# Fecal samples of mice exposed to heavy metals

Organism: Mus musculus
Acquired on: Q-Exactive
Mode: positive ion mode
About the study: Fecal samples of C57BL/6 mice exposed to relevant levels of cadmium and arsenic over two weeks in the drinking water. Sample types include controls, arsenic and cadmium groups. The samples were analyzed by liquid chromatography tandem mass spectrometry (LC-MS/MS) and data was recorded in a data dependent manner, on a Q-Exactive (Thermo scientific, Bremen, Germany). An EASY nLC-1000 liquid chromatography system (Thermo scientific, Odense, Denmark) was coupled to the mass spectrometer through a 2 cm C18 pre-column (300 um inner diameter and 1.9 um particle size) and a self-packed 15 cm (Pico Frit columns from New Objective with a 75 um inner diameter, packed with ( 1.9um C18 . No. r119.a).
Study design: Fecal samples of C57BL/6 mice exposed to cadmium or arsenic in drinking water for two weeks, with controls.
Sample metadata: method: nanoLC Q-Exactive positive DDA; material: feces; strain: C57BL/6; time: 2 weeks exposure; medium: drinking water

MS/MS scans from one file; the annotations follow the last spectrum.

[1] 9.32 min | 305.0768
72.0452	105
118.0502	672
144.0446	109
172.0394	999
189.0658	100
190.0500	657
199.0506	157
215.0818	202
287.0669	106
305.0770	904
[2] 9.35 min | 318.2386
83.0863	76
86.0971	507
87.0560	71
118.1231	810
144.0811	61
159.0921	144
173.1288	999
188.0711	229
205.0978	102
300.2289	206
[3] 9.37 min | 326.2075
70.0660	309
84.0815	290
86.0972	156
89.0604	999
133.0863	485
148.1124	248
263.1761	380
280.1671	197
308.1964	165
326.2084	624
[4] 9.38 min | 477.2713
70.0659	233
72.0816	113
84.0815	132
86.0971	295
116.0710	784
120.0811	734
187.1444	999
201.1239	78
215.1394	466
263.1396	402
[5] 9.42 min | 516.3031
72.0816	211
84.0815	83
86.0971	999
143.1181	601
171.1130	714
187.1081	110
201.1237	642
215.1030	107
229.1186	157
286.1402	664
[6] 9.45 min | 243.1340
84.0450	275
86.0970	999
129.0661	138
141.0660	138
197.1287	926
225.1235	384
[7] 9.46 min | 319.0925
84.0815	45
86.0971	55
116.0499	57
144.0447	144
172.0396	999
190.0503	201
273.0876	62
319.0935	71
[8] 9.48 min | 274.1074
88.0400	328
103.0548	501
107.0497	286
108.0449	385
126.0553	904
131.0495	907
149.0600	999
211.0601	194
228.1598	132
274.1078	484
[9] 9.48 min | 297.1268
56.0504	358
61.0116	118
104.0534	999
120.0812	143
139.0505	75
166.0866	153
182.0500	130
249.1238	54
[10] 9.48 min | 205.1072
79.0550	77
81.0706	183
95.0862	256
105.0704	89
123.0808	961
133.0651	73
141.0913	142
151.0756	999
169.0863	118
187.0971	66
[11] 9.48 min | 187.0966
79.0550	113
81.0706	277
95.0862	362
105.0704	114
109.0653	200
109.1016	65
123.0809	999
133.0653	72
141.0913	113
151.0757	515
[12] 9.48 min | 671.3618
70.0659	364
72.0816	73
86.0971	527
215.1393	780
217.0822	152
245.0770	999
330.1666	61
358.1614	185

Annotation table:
1 (305.0768): Likely formula C14H12N2O6 ([M+H]+, ion C14H13N2O6+). Likely class: Carboxylic acids and derivatives.
Ranked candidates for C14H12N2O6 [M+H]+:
  2-(2-oxo-1,2-dihydroquinoline-4-carboxamido)succinic acid, O=C(O)CC(NC(=O)c1cc(O)nc2ccccc12)C(=O)O (17%)
  other (83%)
Peak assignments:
  72.0452 = C3H6NO+
  118.0502 = C4H8NO3+
  144.0446 = C9H6NO+
  172.0394 = C10H6NO2+
  189.0658 = C10H9N2O2+
  190.0500 = C10H8NO3+
  199.0506 = C11H7N2O2+
  215.0818 = C12H11N2O2+ (C2H2O4 lost)
  287.0669 = C14H11N2O5+ (H2O lost)
  305.0770 = precursor
2 (318.2386): Likely formula C15H31N3O4 ([M+H]+, ion C15H32N3O4+).
Peak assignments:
  83.0863 = C6H11+
  86.0971 = C5H12N+
  87.0560 = C3H7N2O+
  118.1231 = C6H16NO+
  144.0811 = C10H10N+
  159.0921 = C10H11N2+
  173.1288 = C8H17N2O2+
  300.2289 = C15H30N3O3+ (H2O lost)
3 (326.2075): Level 4: C16H28N3O4+.
Peak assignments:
  70.0660 = C4H8N+
  84.0815 = C5H10N+
  86.0972 = C5H12N+
  148.1124 = C10H14N+
  263.1761 = C15H23N2O2+ (CH5NO2 lost)
  280.1671 = C14H22N3O3+ (C2H6O lost)
  308.1964 = C16H26N3O3+ (H2O lost)
  326.2084 = precursor
4 (477.2713): Likely formula C24H36N4O6 ([M+H]+, ion C24H37N4O6+). Likely class: Polypeptides.
Ranked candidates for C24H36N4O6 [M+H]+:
  CCC(C)C(NC(=O)C(N)C(C)O)C(=O)NC(Cc1ccccc1)C(=O)N1CCCC1C(=O)O (in silico) (19%)
  CC(C)CC(NC(=O)C(N)C(C)O)C(=O)NC(Cc1ccccc1)C(=O)N1CCCC1C(=O)O (in silico) (3%)
  other (78%)
Peak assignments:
  70.0659 = C4H8N+
  72.0816 = C4H10N+
  84.0815 = C5H10N+
  86.0971 = C5H12N+
  116.0710 = C5H10NO2+
  120.0811 = C8H10N+
  187.1444 = C9H19N2O2+
  201.1239 = C9H17N2O3+
  215.1394 = C10H19N2O3+
  263.1396 = C14H19N2O3+
5 (516.3031): Likely formula C23H41N5O8 ([M+H]+, ion C23H42N5O8+). Estimated probability 1.00.
Peak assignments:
  72.0816 = C4H10N+
  84.0815 = C5H10N+
  86.0971 = C5H12N+
  143.1181 = C7H15N2O+
  171.1130 = C8H15N2O2+
  187.1081 = C8H15N2O3+
  201.1237 = C9H17N2O3+
  215.1030 = C9H15N2O4+
  229.1186 = C10H17N2O4+
  286.1402 = C12H20N3O5+
6 (243.1340): Likely formula C11H18N2O4 ([M+H]+, ion C11H19N2O4+). Estimated probability 0.84.
Ranked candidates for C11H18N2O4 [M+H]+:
  3-(5-butan-2-yl-3,6-dioxopiperazin-2-yl)propanoic acid, CCC(C)C1NC(=O)C(CCC(=O)O)NC1=O (7%)
  PyroglutamylIsoleucine, CCC(C)C(NC(=O)C1CCC(=O)N1)C(=O)O (6%)
  Pyroglutamylleucine, CC(C)CC(NC(=O)C1CCC(=O)N1)C(=O)O (5%)
  other (82%)
Peak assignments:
  84.0450 = C4H6NO+
  86.0970 = C5H12N+
  129.0661 = C5H9N2O2+
  141.0660 = C6H9N2O2+
  197.1287 = C10H17N2O2+ (CH2O2 lost)
  225.1235 = C11H17N2O3+ (H2O lost)
7 (319.0925): Likely formula C15H14N2O6 ([M+H]+, ion C15H15N2O6+). Likely class: Carboxylic acids and derivatives. Estimated probability 1.00.
Ranked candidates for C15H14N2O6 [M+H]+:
  N#CC(=Cc1ccc(O)cc1)C(=O)NC(CCC(=O)O)C(=O)O (in silico) (12%)
  O=C(O)CCC(NC(=O)c1cc(=O)[nH]c2ccccc12)C(=O)O (in silico) (7%)
  other (81%)
Peak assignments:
  84.0815 = C5H10N+
  116.0499 = C8H6N+
  144.0447 = C9H6NO+
  172.0396 = C10H6NO2+
  190.0503 = C10H8NO3+
  273.0876 = C14H13N2O4+ (CH2O2 lost)
  319.0935 = precursor
8 (274.1074): Ion formula probably C15H16NO4+.
Peak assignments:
  88.0400 = C3H6NO2+
  103.0548 = C8H7+
  107.0497 = C7H7O+
  108.0449 = C6H6NO+
  126.0553 = C6H8NO2+
  131.0495 = C9H7O+
  149.0600 = C9H9O2+
  274.1078 = precursor
9 (297.1268): [M+H]+ of H-Met-Phe-OH (C14H20N2O3S); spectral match. CSCCC(N)C(=O)NC(Cc1ccccc1)C(=O)O. Belongs to Carboxylic acids and derivatives.
Peak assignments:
  56.0504 = C3H6N+
  61.0116 = C2H5S+
  104.0534 = C4H10NS+
  120.0812 = C8H10N+ phenylalanine immonium
  166.0866 = C9H12NO2+
  249.1238 = C13H17N2O3+ (CH4S lost)
10 (205.1072): Level 3: related to the [M+H]+ ion of Hydroxysebacic acid, O=C(O)CCCCCCC(O)CC(=O)O, with -CH2 (-14.0157 Da). That gives C9H16O5 ([M+H]+). Treat the relationship as a lead only.
Peak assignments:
  79.0550 = C6H7+
  81.0706 = C6H9+
  95.0862 = C7H11+
  105.0704 = C8H9+
  123.0808 = C8H11O+ (CH6O4 lost)
  133.0651 = C9H9O+ (H8O4 lost)
  141.0913 = C8H13O2+ (CH2O2 + H2O lost)
  151.0756 = C9H11O2+ (3 H2O lost)
  169.0863 = C9H13O3+ (2 H2O lost)
  187.0971 = C9H15O4+ (H2O lost)
11 (187.0966): Likely formula C9H14O4 ([M+H]+, ion C9H15O4+).
Peak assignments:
  79.0550 = C6H7+
  81.0706 = C6H9+
  95.0862 = C7H11+ (C2H4O4 lost)
  105.0704 = C8H9+ (CH6O4 lost)
  109.0653 = C7H9O+ (C2H6O3 lost)
  109.1016 = C8H13+ (CH2O4 lost)
  123.0809 = C8H11O+ (CH2O2 + H2O lost)
  133.0653 = C9H9O+ (3 H2O lost)
  141.0913 = C8H13O2+ (CH2O2 lost)
  151.0757 = C9H11O2+ (2 H2O lost)
12 (671.3618): Composition C30H51N6O11+; not identified further. Estimated probability 0.96.
Peak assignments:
  70.0659 = C4H8N+
  72.0816 = C4H10N+
  86.0971 = C5H12N+
  215.1393 = C10H19N2O3+
  217.0822 = C8H13N2O5+
  245.0770 = C9H13N2O6+
  330.1666 = C14H24N3O6+
